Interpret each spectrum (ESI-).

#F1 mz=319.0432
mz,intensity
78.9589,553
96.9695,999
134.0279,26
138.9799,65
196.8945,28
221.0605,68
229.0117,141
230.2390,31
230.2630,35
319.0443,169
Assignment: Main product ions: 96.9695 H2O4P-, 78.9589 O3P-. Ion C8H16O11P-, likely [M-H]- of C8H17O11P; structure open. Class: Organooxygen compounds. Estimated probability 0.97. Eluted at 10.3 min. CE 40.
Chance of each structure for C8H17O11P [M-H]-: O=C(C(O)C(O)COP(=O)(O)O)C(O)C(O)C(O)CO (in silico) (0.09) | O=P(O)(O)OC1OC(C(O)C(O)CO)C(O)C(O)C1O (0.04) | other (0.87)

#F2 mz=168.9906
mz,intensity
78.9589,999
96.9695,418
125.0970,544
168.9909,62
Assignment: Assigned ions: 96.9695 H2O4P-, 78.9589 O3P-. Ion C3H6O6P-, likely [M-H]- of C3H7O6P; structure open. Estimated probability 0.97. Eluted at 10.3 min. CE 40.
Chance of each structure for C3H7O6P [M-H]-: Glyceraldehyde 3-phosphate, O=CC(O)COP(=O)(O)O (0.35) | other (0.65)

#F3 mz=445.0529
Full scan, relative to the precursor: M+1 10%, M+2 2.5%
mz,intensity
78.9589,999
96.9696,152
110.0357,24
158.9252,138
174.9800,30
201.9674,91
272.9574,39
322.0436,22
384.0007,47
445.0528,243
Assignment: Fragments: 384.0007 C9H12N3O10P2-, 272.9574 C5H7O9P2-, 201.9674 C2H6NO6P2-, 174.9800 C5H4O5P-, 96.9696 H2O4P-, 78.9589 O3P-. Neutral formula C11H20N4O11P2 ([M-H]-); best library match Cdp-ethanolamine, SMILES NCCOP(=O)(O)OP(=O)(O)OCC1OC(n2ccc(N)nc2=O)C(O)C1O. Class: Nucleosides, nucleotides, and analogues > Pyrimidine nucleotides. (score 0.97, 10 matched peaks). Eluted at 10.3 min. CE 40.

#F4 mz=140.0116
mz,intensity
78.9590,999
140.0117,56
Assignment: C2H8NO4P, seen as [M-H]-; assigned to Ethanolamine phosphate, NCCOP(=O)(O)O. Class: Organic phosphoric acids and derivatives. Estimated probability 0.90. Eluted at 10.3 min. CE 40.
Chance of each structure for C2H8NO4P [M-H]-: Ethanolamine phosphate, NCCOP(=O)(O)O (0.90) | other (0.10)

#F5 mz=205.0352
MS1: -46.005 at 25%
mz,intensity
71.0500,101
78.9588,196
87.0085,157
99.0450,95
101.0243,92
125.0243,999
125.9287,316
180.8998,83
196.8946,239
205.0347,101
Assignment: Fragment formulas: 125.0243 C6H5O3-, 87.0085 C3H3O3-, 71.0500 C4H7O-. The ion is C7H9O7-. Class: Carboxylic acids and derivatives. Estimated probability 1.00. Eluted at 10.4 min. CE 40.

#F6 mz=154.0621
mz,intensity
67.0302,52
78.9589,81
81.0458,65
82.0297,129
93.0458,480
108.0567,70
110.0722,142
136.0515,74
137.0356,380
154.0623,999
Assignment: Fragment formulas: 137.0356 C6H5N2O2-, 93.0458 C5H5N2-. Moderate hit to histidine, NC(Cc1cnc[nH]1)C(=O)O; C6H9N3O2 as [M-H]-. The formula is firmer than the structure. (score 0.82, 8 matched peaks). Eluted at 10.4 min. CE 40.

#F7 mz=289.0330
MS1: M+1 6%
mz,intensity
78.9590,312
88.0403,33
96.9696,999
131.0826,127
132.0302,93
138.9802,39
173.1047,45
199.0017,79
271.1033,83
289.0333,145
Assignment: Ion C7H14O10P-, likely [M-H]- of C7H15O10P; structure open. Class: Organooxygen compounds. Estimated probability 0.99. Eluted at 10.4 min. CE 40.
Chance of each structure for C7H15O10P [M-H]-: Sedoheptulose 7-phosphate, O=C(CO)C(O)C(O)C(O)C(O)COP(=O)(O)O (0.49) | O=P(O)(O)OCC1OC(O)(CO)C(O)C(O)C1O (0.04) | other (0.47)

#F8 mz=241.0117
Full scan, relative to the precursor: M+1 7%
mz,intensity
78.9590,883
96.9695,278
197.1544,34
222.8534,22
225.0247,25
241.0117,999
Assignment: The ion is C6H10O8P-. May be an in-source fragment. Estimated probability 0.99. Eluted at 10.5 min. CE 40.

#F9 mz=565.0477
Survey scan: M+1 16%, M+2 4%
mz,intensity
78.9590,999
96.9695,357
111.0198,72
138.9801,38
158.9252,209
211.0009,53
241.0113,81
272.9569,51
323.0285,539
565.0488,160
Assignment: Fragments: 323.0285 C9H12N2O9P-, 241.0113 C6H10O8P-, 211.0009 C5H8O7P-, 111.0198 C4H3N2O2-, 96.9695 H2O4P-, 78.9590 O3P-. Level 2: Uridine diphosphate glucose | C15H24N2O17P2 | [M-H]- | O=c1ccn(C2OC(COP(=O)(O)OP(=O)(O)OC3OC(CO)C(O)C(O)C3O)C(O)C2O)c(=O)[nH]1 Isomers are not excluded. Eluted at 10.5 min. CE 40.

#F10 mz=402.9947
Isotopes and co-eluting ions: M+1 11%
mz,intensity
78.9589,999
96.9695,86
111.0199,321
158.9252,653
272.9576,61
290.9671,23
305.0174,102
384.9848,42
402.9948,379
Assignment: Characteristic ions: 78.9589 metaphosphate. [M-H]-, C9H14N2O12P2, O=c1ccn(C2OC(COP(=O)(O)OP(=O)(O)O)C(O)C2O)c(=O)[nH]1, Uridine 5'-diphosphate [level 2]. Eluted at 10.6 min. CE 40.

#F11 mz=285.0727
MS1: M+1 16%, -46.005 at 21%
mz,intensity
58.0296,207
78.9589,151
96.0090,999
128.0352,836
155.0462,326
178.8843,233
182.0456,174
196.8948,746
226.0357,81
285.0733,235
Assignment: Assigned ions: 128.0352 C5H6NO3-, 96.0090 C4H2NO2-. The ion is C11H13N2O7-. Class: Carboxylic acids and derivatives. Estimated probability 1.00. Eluted at 10.7 min. CE 40.

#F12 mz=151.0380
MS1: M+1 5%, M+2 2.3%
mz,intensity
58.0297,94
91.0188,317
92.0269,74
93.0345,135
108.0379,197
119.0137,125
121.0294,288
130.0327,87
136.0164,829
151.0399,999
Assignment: Fragment formulas: 121.0294 C7H5O2-, 93.0345 C6H5O-. The ion is C8H7O3-. Estimated probability 0.92. Eluted at 10.7 min. CE 40.

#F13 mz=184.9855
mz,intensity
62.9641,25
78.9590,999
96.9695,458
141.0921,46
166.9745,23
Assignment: Fragment formulas: 96.9695 H2O4P-, 78.9590 O3P-. Ion C3H6O7P-, likely [M-H]- of C3H7O7P; structure open. Estimated probability 0.99. Eluted at 10.7 min. CE 40.
Chance of each structure for C3H7O7P [M-H]-: 3-phosphoglyceric acid, O=C(O)C(O)COP(=O)(O)O (0.30) | 2-phosphoglyceric acid, O=C(O)C(CO)OP(=O)(O)O (0.25) | phosphono 2,3-dihydroxypropanoate, O=C(OP(=O)(O)O)C(O)CO (0.07) | other (0.38)

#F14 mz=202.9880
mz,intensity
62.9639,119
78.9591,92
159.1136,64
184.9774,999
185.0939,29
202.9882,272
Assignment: Fragment formulas: 184.9774 C3H7O5P2-, 78.9591 O3P-. Ion C3H9O6P2-, likely [M-H]- of C3H10O6P2; structure open. Estimated probability 0.98. Eluted at 10.7 min. CE 40.
Chance of each structure for C3H10O6P2 [M-H]-: 3-phosphonopropylphosphonic acid, O=P(O)(O)CCCP(=O)(O)O (0.10) | 2-phosphonopropan-2-ylphosphonic acid, CC(C)(P(=O)(O)O)P(=O)(O)O (0.05) | other (0.85)

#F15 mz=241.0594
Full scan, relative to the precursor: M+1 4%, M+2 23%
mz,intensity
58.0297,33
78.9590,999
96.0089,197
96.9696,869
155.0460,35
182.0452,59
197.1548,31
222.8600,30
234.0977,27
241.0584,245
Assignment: Peaks explained: 96.9696 H2O4P-, 96.0089 C4H2NO2-, 78.9590 O3P-. Ion C6H14N2O6P-, likely [M-H]- of C6H15N2O6P; structure open. Estimated probability 0.99. Eluted at 10.7 min. CE 40.
Chance of each structure for C6H15N2O6P [M-H]-: 5-phosphonooxy-lysine, NCC(CCC(N)C(=O)O)OP(=O)(O)O (0.08) | NCCCNC(COP(=O)(O)O)C(=O)O (in silico) (0.03) | other (0.89)

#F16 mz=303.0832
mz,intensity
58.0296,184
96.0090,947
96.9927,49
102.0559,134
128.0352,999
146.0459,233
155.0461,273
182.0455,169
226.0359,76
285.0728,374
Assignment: Losses: H2O (water) to 285.0728. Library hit: spaglumic acid; C11H16N2O8; [M-H]-; CC(=O)NC(CC(=O)O)C(=O)NC(CCC(=O)O)C(=O)O. Eluted at 10.9 min. CE 40.

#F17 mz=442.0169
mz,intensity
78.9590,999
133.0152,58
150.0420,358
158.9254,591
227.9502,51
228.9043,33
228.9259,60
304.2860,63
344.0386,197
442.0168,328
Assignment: Diagnostic: 78.9590 metaphosphate. Guanosine diphosphate, C10H15N5O11P2, [M-H]-, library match (level 2). SMILES Nc1nc(=O)c2ncn(C3OC(COP(=O)(O)OP(=O)(O)O)C(O)C3O)c2[nH]1. Belongs to Purine nucleotides. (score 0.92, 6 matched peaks). Eluted at 11.3 min. CE 40.

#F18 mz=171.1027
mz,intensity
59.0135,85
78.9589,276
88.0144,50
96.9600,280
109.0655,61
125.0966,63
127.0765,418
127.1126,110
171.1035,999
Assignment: Peaks explained: 127.1126 C8H15O-, 127.0765 C7H11O2-. The ion is C9H15O3-. Estimated probability 0.99. Eluted at 11.4 min. CE 40.

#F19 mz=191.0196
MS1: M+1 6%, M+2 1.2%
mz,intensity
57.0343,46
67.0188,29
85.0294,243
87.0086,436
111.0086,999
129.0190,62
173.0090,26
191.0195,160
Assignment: Assigned ions: 111.0086 C5H3O3-, 87.0086 C3H3O3-. [M-H]- of Citric acid (C6H8O7); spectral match. OC(=O)CC(O)(CC(=O)O)C(=O)O. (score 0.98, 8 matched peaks). Eluted at 11.5 min. CE 40.

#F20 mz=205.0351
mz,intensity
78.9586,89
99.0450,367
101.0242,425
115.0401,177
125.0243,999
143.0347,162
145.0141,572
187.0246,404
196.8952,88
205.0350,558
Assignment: The ion is C7H9O7-. Class: Carboxylic acids and derivatives. Estimated probability 1.00. Eluted at 11.6 min. CE 40.

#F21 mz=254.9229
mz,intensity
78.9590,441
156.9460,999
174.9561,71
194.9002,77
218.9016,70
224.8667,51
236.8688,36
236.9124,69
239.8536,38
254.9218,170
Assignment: Fragment formulas: 236.9124 CH4O8P3-, 218.9016 CH2O7P3-, 174.9561 CH5O6P2-, 156.9460 CH3O5P2-, 78.9590 O3P-. Ion CH6O9P3-, likely [M-H]- of CH7O9P3; structure open. Estimated probability 0.95. Eluted at 11.6 min. CE 40.
Chance of each structure for CH7O9P3 [M-H]-: diphosphonomethylphosphonic acid, O=P(O)(O)C(P(=O)(O)O)P(=O)(O)O (0.10) | other (0.90)

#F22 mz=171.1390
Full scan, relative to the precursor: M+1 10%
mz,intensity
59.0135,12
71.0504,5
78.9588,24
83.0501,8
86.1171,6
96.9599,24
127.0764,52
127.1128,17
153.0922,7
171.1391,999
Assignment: Fragments: 127.1128 C8H15O-, 127.0764 C7H11O2-, 59.0135 C2H3O2-. Ion C10H19O2-, likely [M-H]- of C10H20O2; structure open. Estimated probability 0.98. Eluted at 11.6 min. CE 40.

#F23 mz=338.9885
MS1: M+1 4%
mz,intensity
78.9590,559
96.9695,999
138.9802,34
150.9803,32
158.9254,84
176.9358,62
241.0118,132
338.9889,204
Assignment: Assigned ions: 241.0118 C6H10O8P-, 96.9695 H2O4P-, 78.9590 O3P-. Ion C6H13O12P2-, likely [M-H]- of C6H14O12P2; structure open. Class: Organooxygen compounds. Estimated probability 0.99. Eluted at 11.7 min. CE 40.
Chance of each structure for C6H14O12P2 [M-H]-: Fosfructose, O=P(O)(O)OCC1OC(O)(COP(=O)(O)O)C(O)C1O (0.30) | 1,6-di-O-phosphono-fructose, O=C(COP(=O)(O)O)C(O)C(O)C(O)COP(=O)(O)O (0.14) | Fructose 2,6-bisphosphate, O=P(O)(O)OCC1OC(CO)(OP(=O)(O)O)C(O)C1O (0.13) | other (0.43)

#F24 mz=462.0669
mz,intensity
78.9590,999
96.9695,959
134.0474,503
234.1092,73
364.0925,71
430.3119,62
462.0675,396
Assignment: Fragment formulas: 134.0474 C5H4N5-, 96.9695 H2O4P-, 78.9590 O3P-. C14H18N5O11P, seen as [M-H]-; assigned to N(6)-(1,2-dicarboxyethyl)-AMP, O=C(O)CC(Nc1ncnc2c1ncn2C1OC(COP(=O)(O)O)C(O)C1O)C(=O)O. Class: Purine nucleotides. Estimated probability 0.91. Eluted at 11.7 min. CE 40.
Chance of each structure for C14H18N5O11P [M-H]-: N(6)-(1,2-dicarboxyethyl)-AMP, O=C(O)CC(Nc1ncnc2c1ncn2C1OC(COP(=O)(O)O)C(O)C1O)C(=O)O (0.91) | other (0.09)

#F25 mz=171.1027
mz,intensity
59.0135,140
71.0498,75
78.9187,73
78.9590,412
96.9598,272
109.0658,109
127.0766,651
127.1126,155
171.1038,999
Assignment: Fragments: 127.1126 C8H15O-, 127.0766 C7H11O2-. The ion is C9H15O3-. Estimated probability 0.99. Eluted at 12.1 min. CE 40.

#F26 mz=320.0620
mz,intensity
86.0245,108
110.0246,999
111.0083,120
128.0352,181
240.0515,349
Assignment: Assigned ions: 240.0515 C10H10NO6-, 128.0352 C5H6NO3-, 111.0083 C5H3O3-, 110.0246 C5H4NO2-, 86.0245 C3H4NO2-. Ion C11H14NO10-, likely [M-H]- of C11H15NO10; structure open. Class: Carboxylic acids and derivatives. Estimated probability 1.00. Eluted at 12.7 min. CE 40.
Chance of each structure for C11H15NO10 [M-H]-: O=C(O)CCC(NC(=O)CC(O)(CC(=O)O)C(=O)O)C(=O)O (0.47) | O=C(O)CCC(NC(=O)C(O)(CC(=O)O)CC(=O)O)C(=O)O (0.30) | other (0.23)

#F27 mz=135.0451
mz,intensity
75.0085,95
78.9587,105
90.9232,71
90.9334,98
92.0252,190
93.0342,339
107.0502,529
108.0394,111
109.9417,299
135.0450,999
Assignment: Assigned ions: 107.0502 C7H7O-, 93.0342 C6H5O-. Ion C8H7O2-, likely [M-H]- of C8H8O2; structure open. Estimated probability 0.98. Eluted at 12.9 min. CE 40.
Chance of each structure for C8H8O2 [M-H]-: Phenylacetic acid, O=C(O)Cc1ccccc1 (0.14) | 2-Hydroxyacetophenone, O=C(CO)c1ccccc1 (0.14) | 2'-Hydroxyacetophenone, CC(=O)c1ccccc1O (0.06) | 3-Hydroxyacetophenone, CC(=O)c1cccc(O)c1 (0.04) | Methyl benzoate, COC(=O)c1ccccc1 (0.03) | other (0.59)

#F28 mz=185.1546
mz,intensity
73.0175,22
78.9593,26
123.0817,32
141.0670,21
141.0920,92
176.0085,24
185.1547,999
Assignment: Peaks explained: 141.0920 C8H13O2-, 123.0817 C8H11O-. Ion C11H21O2-, likely [M-H]- of C11H22O2; structure open. Class: Fatty Acyls. Estimated probability 0.95. Eluted at 13.1 min. CE 40.

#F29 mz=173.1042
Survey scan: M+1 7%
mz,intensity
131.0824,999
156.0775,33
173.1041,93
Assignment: C6H14N4O2, seen as [M-H]-; assigned to Arginine, NC(N)=NCCCC(N)C(=O)O. Class: Carboxylic acids and derivatives. Estimated probability 0.92. Eluted at 14.0 min. CE 40.
Chance of each structure for C6H14N4O2 [M-H]-: Arginine, NC(N)=NCCCC(N)C(=O)O (0.92) | other (0.08)

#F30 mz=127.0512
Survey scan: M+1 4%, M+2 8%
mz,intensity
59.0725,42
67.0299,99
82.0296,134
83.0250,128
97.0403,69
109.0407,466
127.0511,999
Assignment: Assigned ions: 109.0407 C5H5N2O-, 82.0296 C4H4NO-. The ion is C5H7N2O2-. Estimated probability 1.00. Eluted at 15.2 min. CE 40.

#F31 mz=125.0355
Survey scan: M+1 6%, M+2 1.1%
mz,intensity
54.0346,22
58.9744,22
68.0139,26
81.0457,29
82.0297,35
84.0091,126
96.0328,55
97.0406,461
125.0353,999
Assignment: Assigned ions: 97.0406 C4H5N2O-, 84.0091 C3H2NO2-, 82.0297 C4H4NO-. The ion is C5H5N2O2-. Estimated probability 0.99. Eluted at 15.2 min. CE 40.

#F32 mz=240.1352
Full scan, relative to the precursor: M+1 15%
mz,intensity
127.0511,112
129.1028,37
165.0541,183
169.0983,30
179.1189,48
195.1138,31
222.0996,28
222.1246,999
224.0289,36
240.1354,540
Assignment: Fragment formulas: 222.1246 C11H16N3O2-, 127.0511 C5H7N2O2-. Ion C11H18N3O3-, likely [M-H]- of C11H19N3O3; structure open. Estimated probability 0.94. Eluted at 15.2 min. CE 40.
Chance of each structure for C11H19N3O3 [M-H]-: CC(C)CC1NC(=O)C(CCC(N)=O)NC1=O (0.16) | 3-(5-butan-2-yl-3,6-dioxopiperazin-2-yl)propanamide, CCC(C)C1NC(=O)C(CCC(N)=O)NC1=O (in silico) (0.03) | other (0.81)

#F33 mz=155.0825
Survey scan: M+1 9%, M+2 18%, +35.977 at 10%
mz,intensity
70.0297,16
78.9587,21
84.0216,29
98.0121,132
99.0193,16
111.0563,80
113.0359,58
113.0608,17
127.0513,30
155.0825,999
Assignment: Peaks explained: 127.0513 C5H7N2O2-, 113.0359 C4H5N2O2-, 111.0563 C5H7N2O-. Ion C7H11N2O2-, likely [M-H]- of C7H12N2O2; structure open. Estimated probability 0.97. Eluted at 15.2 min. CE 40.
Chance of each structure for C7H12N2O2 [M-H]-: 5-isobutylhydantoin, CC(C)CC1NC(=O)NC1=O (0.20) | 5-butylimidazolidine-2,4-dione, CCCCC1NC(=O)NC1=O (0.07) | 5-butan-2-ylimidazolidine-2,4-dione, CCC(C)C1NC(=O)NC1=O (0.05) | other (0.68)

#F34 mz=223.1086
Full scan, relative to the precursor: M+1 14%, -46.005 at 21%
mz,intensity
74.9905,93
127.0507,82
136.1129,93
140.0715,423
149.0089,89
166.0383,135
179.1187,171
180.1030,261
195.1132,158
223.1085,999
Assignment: Fragment formulas: 195.1132 C10H15N2O2-, 180.1030 C10H14NO2-, 179.1187 C10H15N2O-, 140.0715 C7H10NO2-. The ion is C11H15N2O3-. Estimated probability 0.93. Eluted at 15.2 min. CE 40.

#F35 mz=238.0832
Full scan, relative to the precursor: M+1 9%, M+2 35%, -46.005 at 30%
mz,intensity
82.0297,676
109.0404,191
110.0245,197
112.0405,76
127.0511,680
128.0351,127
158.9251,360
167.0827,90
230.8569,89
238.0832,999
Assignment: Fragments: 167.0827 C8H11N2O2-, 128.0351 C5H6NO3-, 127.0511 C5H7N2O2-, 110.0245 C5H4NO2-, 109.0404 C5H5N2O-, 82.0297 C4H4NO-. The ion is C10H12N3O4-. Class: Carboxylic acids and derivatives. Estimated probability 1.00. Eluted at 15.2 min. CE 40.

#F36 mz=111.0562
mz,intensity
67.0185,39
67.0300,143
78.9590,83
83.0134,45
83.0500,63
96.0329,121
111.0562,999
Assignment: Peaks explained: 67.0300 C3H3N2-, 67.0185 C4H3O-. Ion C5H7N2O-, likely [M-H]- of C5H8N2O; structure open. Estimated probability 0.91. Eluted at 15.2 min. CE 40.

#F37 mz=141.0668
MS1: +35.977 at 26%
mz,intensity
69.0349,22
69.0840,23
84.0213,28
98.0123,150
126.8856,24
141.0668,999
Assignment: Ion C6H9N2O2-, likely [M-H]- of C6H10N2O2; structure open. Estimated probability 0.91. Eluted at 15.2 min. CE 40.

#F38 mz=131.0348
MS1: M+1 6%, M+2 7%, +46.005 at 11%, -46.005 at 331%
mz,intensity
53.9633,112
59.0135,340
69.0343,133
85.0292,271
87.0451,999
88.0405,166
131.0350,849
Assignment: Fragments: 87.0451 C4H7O2-, 85.0292 C4H5O2-, 69.0343 C4H5O-, 59.0135 C2H3O2-. The ion is C5H7O4-. Estimated probability 1.00. Eluted at 15.3 min. CE 40.

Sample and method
Mass spectrometer: Thermo Q Exactive HF-X Orbitrap
Study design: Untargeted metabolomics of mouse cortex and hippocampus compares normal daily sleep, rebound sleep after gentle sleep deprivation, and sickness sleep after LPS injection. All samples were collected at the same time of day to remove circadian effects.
Method: data-dependent MS/MS, negative mode
Run type: pooled QC
Sample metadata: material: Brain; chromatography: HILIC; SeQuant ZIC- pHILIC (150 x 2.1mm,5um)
Dataset: Balancing brain metabolic states during sickness and recovery sleep
